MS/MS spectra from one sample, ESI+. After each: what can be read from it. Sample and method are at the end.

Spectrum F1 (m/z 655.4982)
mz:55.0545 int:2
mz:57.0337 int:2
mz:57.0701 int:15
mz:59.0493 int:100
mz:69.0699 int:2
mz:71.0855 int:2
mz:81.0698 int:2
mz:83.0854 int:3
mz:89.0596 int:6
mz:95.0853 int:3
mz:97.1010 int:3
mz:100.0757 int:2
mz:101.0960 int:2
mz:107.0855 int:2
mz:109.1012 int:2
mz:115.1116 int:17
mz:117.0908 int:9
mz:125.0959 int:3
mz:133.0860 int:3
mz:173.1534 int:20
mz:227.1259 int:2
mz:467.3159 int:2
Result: Ion formula C34H71O11+; adduct and structure open. Observed at 7.6 min.
Peak assignments: 173.1534 C10H21O2+; 117.0908 C6H13O2+; 115.1116 C7H15O+; 89.0596 C4H9O2+; 59.0493 C3H7O+; 57.0701 C4H9+

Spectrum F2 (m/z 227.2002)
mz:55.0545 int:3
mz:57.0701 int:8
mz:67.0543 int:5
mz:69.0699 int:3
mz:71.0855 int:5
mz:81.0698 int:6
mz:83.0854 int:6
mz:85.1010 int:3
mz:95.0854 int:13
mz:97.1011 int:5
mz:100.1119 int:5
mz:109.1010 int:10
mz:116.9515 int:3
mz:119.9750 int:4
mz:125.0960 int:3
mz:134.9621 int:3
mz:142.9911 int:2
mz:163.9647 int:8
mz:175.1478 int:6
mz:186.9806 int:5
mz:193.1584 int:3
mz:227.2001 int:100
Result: Ion formula C14H27O2+; adduct and structure open. Observed at 7.6 min.
Chance of each structure for C14H28O3 [M+H-H2O]+: 2-hydroxyethyl dodecanoate, CCCCCCCCCCCC(=O)OCCO (0.44); not listed (0.56)
Peak assignments: 227.2001 C14H27O2+ precursor; 193.1584 C13H21O+; 175.1478 C13H19+; 125.0960 C8H13O+; 109.1010 C8H13+; 97.1011 C7H13+; 95.0854 C7H11+; 85.1010 C6H13+; 83.0854 C6H11+; 81.0698 C6H9+; 71.0855 C5H11+; 69.0699 C5H9+; 67.0543 C5H7+; 57.0701 C4H9+; 55.0545 C4H7+

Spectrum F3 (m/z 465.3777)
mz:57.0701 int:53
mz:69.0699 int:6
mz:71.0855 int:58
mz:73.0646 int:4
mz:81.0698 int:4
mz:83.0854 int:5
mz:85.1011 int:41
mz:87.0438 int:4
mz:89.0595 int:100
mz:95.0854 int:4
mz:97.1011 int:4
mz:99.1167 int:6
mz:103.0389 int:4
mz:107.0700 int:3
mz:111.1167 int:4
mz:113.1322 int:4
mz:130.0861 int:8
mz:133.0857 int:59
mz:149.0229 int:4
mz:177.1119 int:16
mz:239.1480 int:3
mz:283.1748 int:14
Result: Likely formula C25H52O7 ([M+H]+, ion C25H53O7+). Likely class: Organooxygen compounds. Observed at 7.3 min.
Chance of each structure for C25H52O7 [M+H]+: CCCCCCCCCCCCCOCCOCCOCCOCCOCCOCCO (0.30); CC(C)CCCCCCCCCCOCCOCCOCCOCCOCCOCCO (0.12); not listed (0.58)
Peak assignments: 283.1748 C12H27O7+; 113.1322 C8H17+; 111.1167 C8H15+; 103.0389 C4H7O3+; 99.1167 C7H15+; 97.1011 C7H13+; 95.0854 C7H11+; 87.0438 C4H7O2+; 85.1011 C6H13+; 83.0854 C6H11+; 81.0698 C6H9+; 71.0855 C5H11+; 69.0699 C5H9+; 57.0701 C4H9+

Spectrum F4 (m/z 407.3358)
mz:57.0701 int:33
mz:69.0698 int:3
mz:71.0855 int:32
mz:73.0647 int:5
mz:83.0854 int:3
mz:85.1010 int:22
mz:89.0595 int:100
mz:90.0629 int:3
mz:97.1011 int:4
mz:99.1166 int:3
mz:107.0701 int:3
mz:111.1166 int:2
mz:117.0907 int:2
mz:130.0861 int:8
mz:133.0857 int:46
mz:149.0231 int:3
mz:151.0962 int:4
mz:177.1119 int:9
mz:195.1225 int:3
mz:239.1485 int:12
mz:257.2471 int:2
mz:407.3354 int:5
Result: Putatively Laureth-5 (C22H46O6, [M+H]+): CCCCCCCCCCCCOCCOCCOCCOCCOCCO The spectrum does not place double bonds or branches. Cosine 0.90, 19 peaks. Observed at 7.3 min.
Peak assignments: 407.3354 C22H47O6+ precursor; 239.1485 C10H23O6+; 195.1225 C8H19O5+; 151.0962 C6H15O4+; 117.0907 C6H13O2+; 111.1166 C8H15+; 99.1166 C7H15+; 97.1011 C7H13+; 85.1010 C6H13+; 83.0854 C6H11+; 73.0647 C4H9O+; 71.0855 C5H11+; 69.0698 C5H9+; 57.0701 C4H9+

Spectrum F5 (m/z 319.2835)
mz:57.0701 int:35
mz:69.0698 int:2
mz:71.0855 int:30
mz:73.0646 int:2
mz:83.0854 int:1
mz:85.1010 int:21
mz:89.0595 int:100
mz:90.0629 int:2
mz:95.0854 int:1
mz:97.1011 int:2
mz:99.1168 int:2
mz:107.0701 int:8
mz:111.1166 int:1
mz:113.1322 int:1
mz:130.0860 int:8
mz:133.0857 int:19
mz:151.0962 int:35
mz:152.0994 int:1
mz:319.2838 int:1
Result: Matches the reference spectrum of Triethylene Glycol Monododecyl Ether. Formula C18H38O4, ion [M+H]+, structure C(C)CCCCCCCCCCOCCOCCOCCO. Chain isomers are possible. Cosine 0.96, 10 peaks. Observed at 7.3 min.
Peak assignments: 319.2838 C18H39O4+ precursor; 151.0962 C6H15O4+; 107.0701 C4H11O3+; 99.1168 C7H15+; 97.1011 C7H13+; 85.1010 C6H13+; 73.0646 C4H9O+; 71.0855 C5H11+; 57.0701 C4H9+

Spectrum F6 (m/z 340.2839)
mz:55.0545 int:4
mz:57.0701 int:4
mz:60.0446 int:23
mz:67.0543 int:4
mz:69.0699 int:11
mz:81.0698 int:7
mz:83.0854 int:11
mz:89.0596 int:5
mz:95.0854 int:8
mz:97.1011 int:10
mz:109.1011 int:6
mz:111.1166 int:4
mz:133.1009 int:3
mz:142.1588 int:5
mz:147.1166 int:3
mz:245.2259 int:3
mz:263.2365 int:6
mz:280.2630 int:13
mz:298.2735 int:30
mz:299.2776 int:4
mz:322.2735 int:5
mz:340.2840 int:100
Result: Likely formula C20H37NO3 ([M+H]+, ion C20H38NO3+). Observed at 7.4 min.
Peak assignments: 340.2840 C20H38NO3+ precursor; 322.2735 C20H36NO2+; 298.2735 C18H36NO2+; 280.2630 C18H34NO+; 263.2365 C18H31O+; 245.2259 C18H29+; 147.1166 C11H15+; 142.1588 C9H20N+; 133.1009 C10H13+; 111.1166 C8H15+; 109.1011 C8H13+; 97.1011 C7H13+; 95.0854 C7H11+; 83.0854 C6H11+; 81.0698 C6H9+; 69.0699 C5H9+; 67.0543 C5H7+; 60.0446 C2H6NO+; 57.0701 C4H9+; 55.0545 C4H7+

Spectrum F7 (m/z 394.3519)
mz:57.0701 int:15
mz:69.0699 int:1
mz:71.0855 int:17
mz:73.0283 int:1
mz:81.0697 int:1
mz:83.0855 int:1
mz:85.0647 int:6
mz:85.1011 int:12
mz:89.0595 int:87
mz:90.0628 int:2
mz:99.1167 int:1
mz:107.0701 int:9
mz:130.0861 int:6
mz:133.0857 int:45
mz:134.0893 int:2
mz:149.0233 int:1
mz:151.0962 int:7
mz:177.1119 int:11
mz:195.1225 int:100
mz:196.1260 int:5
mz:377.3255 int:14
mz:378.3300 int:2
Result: Likely formula C21H44O5 ([M+NH4]+, ion C21H48NO5+). Observed at 7.6 min.
Chance of each structure for C21H44O5 [M+NH4]+: 2-[2-[2-(2-tridecoxyethoxy)ethoxy]ethoxy]ethanol, CCCCCCCCCCCCCOCCOCCOCCOCCO (0.30); 2-[2-[2-[2-(11-methyldodecoxy)ethoxy]ethoxy]ethoxy]ethanol, CC(C)CCCCCCCCCCOCCOCCOCCOCCO (0.05); not listed (0.65)
Peak assignments: 377.3255 C21H45O5+; 195.1225 C8H19O5+; 151.0962 C6H15O4+; 107.0701 C4H11O3+; 85.1011 C6H13+; 85.0647 C5H9O+; 71.0855 C5H11+; 57.0701 C4H9+

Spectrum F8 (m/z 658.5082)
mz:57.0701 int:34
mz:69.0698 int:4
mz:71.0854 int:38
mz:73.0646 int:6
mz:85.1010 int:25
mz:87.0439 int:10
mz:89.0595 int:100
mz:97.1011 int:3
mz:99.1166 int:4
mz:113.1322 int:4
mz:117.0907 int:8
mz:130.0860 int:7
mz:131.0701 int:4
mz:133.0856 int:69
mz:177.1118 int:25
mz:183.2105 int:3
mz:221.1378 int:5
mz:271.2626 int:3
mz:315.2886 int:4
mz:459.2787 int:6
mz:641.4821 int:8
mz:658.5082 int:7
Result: Ion formula C33H72NO11+; adduct and structure open. Observed at 7.3 min.
Peak assignments: 658.5082 C33H72NO11+ precursor; 641.4821 C33H69O11+; 459.2787 C20H43O11+; 315.2886 C19H39O3+; 221.1378 C10H21O5+; 177.1118 C8H17O4+; 133.0856 C6H13O3+; 117.0907 C6H13O2+; 99.1166 C7H15+; 89.0595 C4H9O2+; 87.0439 C4H7O2+; 85.1010 C6H13+; 73.0646 C4H9O+; 71.0854 C5H11+; 57.0701 C4H9+

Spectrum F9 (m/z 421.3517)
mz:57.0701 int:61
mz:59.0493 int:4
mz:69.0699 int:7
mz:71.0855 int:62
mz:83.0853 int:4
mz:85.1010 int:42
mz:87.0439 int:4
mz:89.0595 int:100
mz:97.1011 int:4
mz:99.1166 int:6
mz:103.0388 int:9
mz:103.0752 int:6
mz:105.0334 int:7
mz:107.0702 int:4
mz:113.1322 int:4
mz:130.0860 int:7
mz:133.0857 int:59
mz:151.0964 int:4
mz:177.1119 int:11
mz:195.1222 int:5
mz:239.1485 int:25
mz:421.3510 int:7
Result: Likely formula C23H48O6 ([M+H]+, ion C23H49O6+). Observed at 7.3 min.
Chance of each structure for C23H48O6 [M+H]+: 2-[2-[2-[2-(2-tridecoxyethoxy)ethoxy]ethoxy]ethoxy]ethanol, CCCCCCCCCCCCCOCCOCCOCCOCCOCCO (0.30); not listed (0.70)
Peak assignments: 421.3510 C23H49O6+ precursor; 239.1485 C10H23O6+; 195.1222 C8H19O5+; 151.0964 C6H15O4+; 105.0334 C7H5O+; 103.0752 C5H11O2+; 103.0388 C4H7O3+; 99.1166 C7H15+; 87.0439 C4H7O2+; 85.1010 C6H13+; 83.0853 C6H11+; 71.0855 C5H11+; 69.0699 C5H9+; 57.0701 C4H9+

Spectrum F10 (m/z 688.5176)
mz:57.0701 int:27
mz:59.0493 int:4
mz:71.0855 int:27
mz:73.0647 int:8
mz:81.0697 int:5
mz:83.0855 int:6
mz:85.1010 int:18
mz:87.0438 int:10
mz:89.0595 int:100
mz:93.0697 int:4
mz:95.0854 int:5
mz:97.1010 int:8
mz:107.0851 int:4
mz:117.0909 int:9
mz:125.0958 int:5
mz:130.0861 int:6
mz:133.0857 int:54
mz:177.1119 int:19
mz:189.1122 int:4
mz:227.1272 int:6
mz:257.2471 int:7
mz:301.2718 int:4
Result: Ion formula C34H74NO12+; adduct and structure open. Observed at 7.3 min.
Peak assignments: 257.2471 C16H33O2+; 227.1272 C12H19O4+; 189.1122 C9H17O4+; 177.1119 C8H17O4+; 133.0857 C6H13O3+; 125.0958 C8H13O+; 117.0909 C6H13O2+; 97.1010 C7H13+; 95.0854 C7H11+; 93.0697 C7H9+; 89.0595 C4H9O2+; 87.0438 C4H7O2+; 85.1010 C6H13+; 83.0855 C6H11+; 81.0697 C6H9+; 73.0647 C4H9O+; 71.0855 C5H11+; 59.0493 C3H7O+; 57.0701 C4H9+

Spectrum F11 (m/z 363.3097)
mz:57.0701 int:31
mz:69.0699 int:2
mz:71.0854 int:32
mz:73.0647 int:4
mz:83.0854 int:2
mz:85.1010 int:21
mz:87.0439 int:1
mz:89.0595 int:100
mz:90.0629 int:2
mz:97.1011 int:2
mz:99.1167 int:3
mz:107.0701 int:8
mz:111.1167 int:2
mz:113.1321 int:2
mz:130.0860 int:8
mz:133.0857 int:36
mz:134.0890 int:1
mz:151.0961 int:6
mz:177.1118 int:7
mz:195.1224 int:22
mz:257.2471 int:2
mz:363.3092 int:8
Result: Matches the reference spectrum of 3,6,9,12-Tetraoxatetracosan-1-ol. Formula C20H42O5, ion [M+H]+, structure CCCCCCCCCCCCOCCOCCOCCOCCO. Chain, branch and double-bond positions are not determined. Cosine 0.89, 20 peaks. Observed at 7.3 min.
Peak assignments: 363.3092 C20H43O5+ precursor; 257.2471 C16H33O2+; 195.1224 C8H19O5+; 151.0961 C6H15O4+; 113.1321 C8H17+; 111.1167 C8H15+; 107.0701 C4H11O3+; 99.1167 C7H15+; 97.1011 C7H13+; 87.0439 C4H7O2+; 85.1010 C6H13+; 83.0854 C6H11+; 73.0647 C4H9O+; 71.0854 C5H11+; 69.0699 C5H9+; 57.0701 C4H9+

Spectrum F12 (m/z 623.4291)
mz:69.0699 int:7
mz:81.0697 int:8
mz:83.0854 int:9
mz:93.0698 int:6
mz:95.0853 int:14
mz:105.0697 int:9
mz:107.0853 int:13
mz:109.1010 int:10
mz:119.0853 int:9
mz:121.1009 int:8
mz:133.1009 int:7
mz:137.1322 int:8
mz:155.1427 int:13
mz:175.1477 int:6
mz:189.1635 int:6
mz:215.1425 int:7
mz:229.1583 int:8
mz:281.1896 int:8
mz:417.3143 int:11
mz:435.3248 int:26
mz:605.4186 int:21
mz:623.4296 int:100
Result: Ion formula C39H59O6+; adduct and structure open. Observed at 7.4 min.
Peak assignments: 623.4296 C39H59O6+ precursor; 605.4186 C39H57O5+; 435.3248 C30H43O2+; 417.3143 C30H41O+; 281.1896 C20H25O+; 229.1583 C16H21O+; 215.1425 C15H19O+; 189.1635 C14H21+; 175.1477 C13H19+; 155.1427 C10H19O+; 137.1322 C10H17+; 133.1009 C10H13+; 121.1009 C9H13+; 119.0853 C9H11+; 109.1010 C8H13+; 107.0853 C8H11+; 105.0697 C8H9+; 95.0853 C7H11+; 93.0698 C7H9+; 83.0854 C6H11+; 81.0697 C6H9+; 69.0699 C5H9+

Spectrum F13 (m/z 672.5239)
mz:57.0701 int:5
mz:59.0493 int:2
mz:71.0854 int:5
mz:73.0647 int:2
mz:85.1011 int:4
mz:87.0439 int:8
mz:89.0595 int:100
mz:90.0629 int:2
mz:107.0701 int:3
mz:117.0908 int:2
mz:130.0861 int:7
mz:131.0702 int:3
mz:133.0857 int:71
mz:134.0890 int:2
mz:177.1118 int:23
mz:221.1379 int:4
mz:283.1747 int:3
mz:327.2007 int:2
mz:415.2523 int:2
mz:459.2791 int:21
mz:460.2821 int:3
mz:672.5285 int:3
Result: Likely formula C34H70O11 ([M+NH4]+, ion C34H74NO11+). Observed at 7.9 min.
Chance of each structure for C34H70O11 [M+NH4]+: CCCCCCCCCCCCCCOCCOCCOCCOCCOCCOCCOCCOCCOCCOCCO (0.28); CCCCCCCCCCCCC(C)OCCOCCOCCOCCOCCOCCOCCOCCOCCOCCO (in silico) (0.05); not listed (0.67)
Peak assignments: 672.5285 C34H74NO11+ precursor; 459.2791 C20H43O11+; 177.1118 C8H17O4+; 133.0857 C6H13O3+; 89.0595 C4H9O2+; 87.0439 C4H7O2+; 71.0854 C5H11+; 57.0701 C4H9+

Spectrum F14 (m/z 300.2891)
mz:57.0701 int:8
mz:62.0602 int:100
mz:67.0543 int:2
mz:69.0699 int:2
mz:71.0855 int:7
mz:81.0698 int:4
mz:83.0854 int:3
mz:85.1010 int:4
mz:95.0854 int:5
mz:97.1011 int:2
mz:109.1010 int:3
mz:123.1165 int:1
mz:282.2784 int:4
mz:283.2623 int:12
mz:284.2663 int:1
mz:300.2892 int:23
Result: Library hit: Palmitoylethanolamide; C18H37NO2; [M+H]+; CCCCCCCCCCCCCCCC(=O)NCCO. Shorthand NAE 16:0. Branching and double-bond position are not determined by this spectrum. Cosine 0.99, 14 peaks. Observed at 7.4 min.
Peak assignments: 300.2892 C18H38NO2+ precursor; 283.2623 C18H35O2+; 282.2784 C18H36NO+; 123.1165 C9H15+; 109.1010 C8H13+; 97.1011 C7H13+; 95.0854 C7H11+; 85.1010 C6H13+; 83.0854 C6H11+; 81.0698 C6H9+; 71.0855 C5H11+; 69.0699 C5H9+; 67.0543 C5H7+; 62.0602 C2H8NO+; 57.0701 C4H9+

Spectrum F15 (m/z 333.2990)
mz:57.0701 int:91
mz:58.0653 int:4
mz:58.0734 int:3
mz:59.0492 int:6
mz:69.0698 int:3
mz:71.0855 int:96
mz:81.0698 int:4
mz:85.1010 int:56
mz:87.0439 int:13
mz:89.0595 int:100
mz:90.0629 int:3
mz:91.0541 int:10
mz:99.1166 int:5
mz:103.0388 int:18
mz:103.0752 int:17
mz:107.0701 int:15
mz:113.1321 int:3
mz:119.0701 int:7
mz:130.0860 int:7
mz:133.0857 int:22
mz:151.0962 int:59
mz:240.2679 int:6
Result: Ion formula C19H41O4+; adduct and structure open. Observed at 7.4 min.
Peak assignments: 151.0962 C6H15O4+; 119.0701 C5H11O3+; 107.0701 C4H11O3+; 103.0752 C5H11O2+; 103.0388 C4H7O3+; 99.1166 C7H15+; 91.0541 C7H7+; 87.0439 C4H7O2+; 85.1010 C6H13+; 71.0855 C5H11+; 59.0492 C3H7O+; 57.0701 C4H9+

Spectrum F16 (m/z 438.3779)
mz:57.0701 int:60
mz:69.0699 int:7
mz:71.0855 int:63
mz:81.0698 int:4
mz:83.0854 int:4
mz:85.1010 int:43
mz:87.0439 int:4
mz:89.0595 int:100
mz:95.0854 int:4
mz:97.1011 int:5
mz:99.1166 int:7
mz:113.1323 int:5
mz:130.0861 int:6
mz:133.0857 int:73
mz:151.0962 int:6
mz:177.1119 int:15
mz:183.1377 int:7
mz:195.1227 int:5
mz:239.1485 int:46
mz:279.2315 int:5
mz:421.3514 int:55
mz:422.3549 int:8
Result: Likely formula C23H48O6 ([M+NH4]+, ion C23H52NO6+). Likely class: Organooxygen compounds. Observed at 7.3 min.
Chance of each structure for C23H48O6 [M+NH4]+: 2-[2-[2-[2-(2-tridecoxyethoxy)ethoxy]ethoxy]ethoxy]ethanol, CCCCCCCCCCCCCOCCOCCOCCOCCOCCO (0.30); not listed (0.70)
Peak assignments: 421.3514 C23H49O6+; 239.1485 C10H23O6+; 195.1227 C8H19O5+; 183.1377 C11H19O2+; 151.0962 C6H15O4+; 113.1323 C8H17+; 99.1166 C7H15+; 97.1011 C7H13+; 95.0854 C7H11+; 87.0439 C4H7O2+; 85.1010 C6H13+; 83.0854 C6H11+; 81.0698 C6H9+; 71.0855 C5H11+; 69.0699 C5H9+; 57.0701 C4H9+

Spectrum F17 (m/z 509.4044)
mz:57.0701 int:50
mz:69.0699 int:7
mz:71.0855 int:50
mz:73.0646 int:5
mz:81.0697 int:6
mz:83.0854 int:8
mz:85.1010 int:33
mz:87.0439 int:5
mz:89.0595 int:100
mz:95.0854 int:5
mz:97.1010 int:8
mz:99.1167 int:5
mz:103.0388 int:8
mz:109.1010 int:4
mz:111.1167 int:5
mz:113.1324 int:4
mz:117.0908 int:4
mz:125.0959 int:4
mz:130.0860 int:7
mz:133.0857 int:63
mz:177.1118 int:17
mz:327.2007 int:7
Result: Likely formula C27H56O8 ([M+H]+, ion C27H57O8+). Likely class: Organooxygen compounds. Observed at 7.3 min.
Chance of each structure for C27H56O8 [M+H]+: CCCCCCCCCCCCCOCCOCCOCCOCCOCCOCCOCCO (0.30); CC(C)CCCCCCCCCCOCCOCCOCCOCCOCCOCCOCCO (0.10); not listed (0.60)
Peak assignments: 327.2007 C14H31O8+; 125.0959 C8H13O+; 117.0908 C6H13O2+; 111.1167 C8H15+; 103.0388 C4H7O3+; 99.1167 C7H15+; 97.1010 C7H13+; 95.0854 C7H11+; 87.0439 C4H7O2+; 85.1010 C6H13+; 83.0854 C6H11+; 81.0697 C6H9+; 73.0646 C4H9O+; 71.0855 C5H11+; 69.0699 C5H9+; 57.0701 C4H9+

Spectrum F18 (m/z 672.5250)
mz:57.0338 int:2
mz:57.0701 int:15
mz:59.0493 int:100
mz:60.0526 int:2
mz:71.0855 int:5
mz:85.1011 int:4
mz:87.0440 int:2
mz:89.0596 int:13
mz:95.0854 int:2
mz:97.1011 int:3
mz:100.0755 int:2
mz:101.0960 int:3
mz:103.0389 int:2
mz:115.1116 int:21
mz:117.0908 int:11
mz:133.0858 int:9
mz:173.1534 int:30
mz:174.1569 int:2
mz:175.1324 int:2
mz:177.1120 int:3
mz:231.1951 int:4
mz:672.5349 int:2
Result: Likely formula C34H70O11 ([M+NH4]+, ion C34H74NO11+). Observed at 7.5 min.
Chance of each structure for C34H70O11 [M+NH4]+: CCCCOC(C)COC(C)COC(C)COC(C)COC(C)COC(C)COC(C)COC(C)COC(C)COC(C)CO (0.20); CCCCOCC(C)OCC(C)OCC(C)OCC(C)OCC(C)OCC(C)OCC(C)OCC(C)OCC(C)OCC(C)O (in silico) (0.18); not listed (0.62)
Peak assignments: 231.1951 C13H27O3+; 173.1534 C10H21O2+; 133.0858 C6H13O3+; 117.0908 C6H13O2+; 115.1116 C7H15O+; 89.0596 C4H9O2+; 71.0855 C5H11+; 59.0493 C3H7O+; 57.0701 C4H9+

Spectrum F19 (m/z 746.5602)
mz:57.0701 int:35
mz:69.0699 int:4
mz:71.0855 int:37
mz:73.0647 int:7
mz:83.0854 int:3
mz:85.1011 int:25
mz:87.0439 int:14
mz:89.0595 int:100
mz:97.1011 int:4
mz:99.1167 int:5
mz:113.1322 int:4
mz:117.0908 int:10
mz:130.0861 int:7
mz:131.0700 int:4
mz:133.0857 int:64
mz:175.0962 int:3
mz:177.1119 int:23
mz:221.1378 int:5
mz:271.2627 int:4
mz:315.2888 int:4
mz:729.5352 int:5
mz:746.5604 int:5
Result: Likely formula C37H76O13 ([M+NH4]+, ion C37H80NO13+). Likely class: Organooxygen compounds. Observed at 7.3 min.
Chance of each structure for C37H76O13 [M+NH4]+: CCCCCCCCCCCCCOCCOCCOCCOCCOCCOCCOCCOCCOCCOCCOCCOCCO (0.30); CC(C)CCCCCCCCCCOCCOCCOCCOCCOCCOCCOCCOCCOCCOCCOCCOCCO (0.06); not listed (0.64)
Peak assignments: 746.5604 C37H80NO13+ precursor; 729.5352 C37H77O13+; 315.2888 C19H39O3+; 221.1378 C10H21O5+; 177.1119 C8H17O4+; 133.0857 C6H13O3+; 117.0908 C6H13O2+; 99.1167 C7H15+; 89.0595 C4H9O2+; 87.0439 C4H7O2+; 85.1011 C6H13+; 73.0647 C4H9O+; 71.0855 C5H11+; 69.0699 C5H9+; 57.0701 C4H9+

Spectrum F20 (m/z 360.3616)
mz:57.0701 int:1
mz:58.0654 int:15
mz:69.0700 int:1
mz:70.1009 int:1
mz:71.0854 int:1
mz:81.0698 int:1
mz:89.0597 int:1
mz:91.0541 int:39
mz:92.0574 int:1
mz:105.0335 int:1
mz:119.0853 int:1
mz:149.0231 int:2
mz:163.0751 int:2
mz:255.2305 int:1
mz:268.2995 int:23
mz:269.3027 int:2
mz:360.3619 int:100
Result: [M]+ of C25H46N: Cetalkonium, CCCCCCCCCCCCCCCC[N+](C)(C)Cc1ccccc1, or an isomer much like it. Observed at 7.7 min.
Chance of each structure for C25H46N [M]+: Cetalkonium, CCCCCCCCCCCCCCCC[N+](C)(C)Cc1ccccc1 (0.98); not listed (0.02)
Peak assignments: 360.3619 C25H46N+ precursor; 268.2995 C18H38N+; 91.0541 C7H7+; 58.0654 C3H8N+

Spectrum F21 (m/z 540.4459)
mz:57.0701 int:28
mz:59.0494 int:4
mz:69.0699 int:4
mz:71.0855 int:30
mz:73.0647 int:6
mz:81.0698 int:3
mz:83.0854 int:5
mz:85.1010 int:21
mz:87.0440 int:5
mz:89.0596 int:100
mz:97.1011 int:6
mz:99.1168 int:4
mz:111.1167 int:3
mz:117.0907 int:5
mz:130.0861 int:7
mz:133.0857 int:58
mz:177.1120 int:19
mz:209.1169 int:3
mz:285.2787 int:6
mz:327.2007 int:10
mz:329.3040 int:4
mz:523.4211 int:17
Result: Likely formula C28H58O8 ([M+NH4]+, ion C28H62NO8+). Observed at 7.7 min.
Chance of each structure for C28H58O8 [M+NH4]+: CCCCCCCCCCCCCCOCCOCCOCCOCCOCCOCCOCCO (0.48); not listed (0.52)
Peak assignments: 523.4211 C28H59O8+; 327.2007 C14H31O8+; 285.2787 C18H37O2+; 117.0907 C6H13O2+; 97.1011 C7H13+; 87.0440 C4H7O2+; 85.1010 C6H13+; 83.0854 C6H11+; 73.0647 C4H9O+; 71.0855 C5H11+; 69.0699 C5H9+; 59.0494 C3H7O+; 57.0701 C4H9+

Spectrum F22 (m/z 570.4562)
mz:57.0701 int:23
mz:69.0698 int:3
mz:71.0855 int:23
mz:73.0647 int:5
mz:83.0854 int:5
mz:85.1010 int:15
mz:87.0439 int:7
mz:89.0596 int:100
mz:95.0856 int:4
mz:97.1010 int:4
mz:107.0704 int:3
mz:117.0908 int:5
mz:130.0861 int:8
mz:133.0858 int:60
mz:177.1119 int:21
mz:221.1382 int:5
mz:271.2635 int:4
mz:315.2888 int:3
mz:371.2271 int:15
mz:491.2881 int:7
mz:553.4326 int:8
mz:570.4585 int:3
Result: Ion formula C29H64NO9+; adduct and structure open. Observed at 7.7 min.
Peak assignments: 570.4585 C29H64NO9+ precursor; 371.2271 C16H35O9+; 271.2635 C17H35O2+; 221.1382 C10H21O5+; 177.1119 C8H17O4+; 133.0858 C6H13O3+; 117.0908 C6H13O2+; 97.1010 C7H13+; 89.0596 C4H9O2+; 87.0439 C4H7O2+; 85.1010 C6H13+; 83.0854 C6H11+; 73.0647 C4H9O+; 71.0855 C5H11+; 57.0701 C4H9+

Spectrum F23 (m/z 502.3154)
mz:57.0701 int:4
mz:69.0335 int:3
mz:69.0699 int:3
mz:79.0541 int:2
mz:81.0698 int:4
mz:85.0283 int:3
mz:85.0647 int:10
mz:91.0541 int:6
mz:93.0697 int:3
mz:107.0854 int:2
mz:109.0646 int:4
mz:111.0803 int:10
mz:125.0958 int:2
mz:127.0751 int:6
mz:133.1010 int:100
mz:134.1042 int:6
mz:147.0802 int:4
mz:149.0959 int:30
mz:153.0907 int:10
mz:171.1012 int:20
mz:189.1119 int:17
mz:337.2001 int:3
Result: Level 3: C29H40O6 | [M+NH4]+ | CCCc1ccc(C2OC(C(O)CO)C3OC(c4ccc(CCC)cc4)OC(CCC)C3O2)cc1 or isomer. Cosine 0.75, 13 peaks. Observed at 7.6 min.
Peak assignments: 189.1119 C9H17O4+; 171.1012 C9H15O3+; 153.0907 C9H13O2+; 149.0959 C10H13O+; 147.0802 C10H11O+; 133.1010 C10H13+; 109.0646 C7H9O+; 91.0541 C7H7+; 85.0647 C5H9O+; 79.0541 C6H7+

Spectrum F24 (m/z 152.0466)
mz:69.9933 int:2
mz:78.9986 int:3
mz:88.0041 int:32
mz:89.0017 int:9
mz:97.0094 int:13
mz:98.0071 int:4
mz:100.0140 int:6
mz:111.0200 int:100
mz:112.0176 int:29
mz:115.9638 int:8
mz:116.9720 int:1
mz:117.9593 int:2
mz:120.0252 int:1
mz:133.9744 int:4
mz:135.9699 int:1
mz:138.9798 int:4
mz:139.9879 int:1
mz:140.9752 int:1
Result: No annotation. Observed at 7.8 min.

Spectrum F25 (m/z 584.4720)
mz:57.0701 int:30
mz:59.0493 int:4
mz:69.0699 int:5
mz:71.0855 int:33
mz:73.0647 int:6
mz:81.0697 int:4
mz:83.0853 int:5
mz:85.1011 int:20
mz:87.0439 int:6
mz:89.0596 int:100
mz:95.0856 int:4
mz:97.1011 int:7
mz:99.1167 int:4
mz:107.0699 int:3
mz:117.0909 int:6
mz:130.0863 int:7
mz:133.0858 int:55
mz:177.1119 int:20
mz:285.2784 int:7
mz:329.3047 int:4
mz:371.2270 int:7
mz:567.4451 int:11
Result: Ion formula C30H66NO9+; adduct and structure open. Likely class: Organooxygen compounds. Observed at 7.8 min.
Peak assignments: 567.4451 C30H63O9+; 371.2270 C16H35O9+; 285.2784 C18H37O2+; 177.1119 C8H17O4+; 133.0858 C6H13O3+; 117.0909 C6H13O2+; 99.1167 C7H15+; 97.1011 C7H13+; 89.0596 C4H9O2+; 87.0439 C4H7O2+; 85.1011 C6H13+; 83.0853 C6H11+; 73.0647 C4H9O+; 71.0855 C5H11+; 69.0699 C5H9+; 57.0701 C4H9+

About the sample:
Source given for the study: built environment
Mass spectrometer: Q Exactive
Study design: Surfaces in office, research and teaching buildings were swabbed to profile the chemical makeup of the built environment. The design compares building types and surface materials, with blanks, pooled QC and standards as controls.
Material: wood surface swab
Method: C18 positive ESI Q Exactive Plus
Extract: 50% ethanol
Setting: teaching building
Surface location: couch_Rarmrest
Study: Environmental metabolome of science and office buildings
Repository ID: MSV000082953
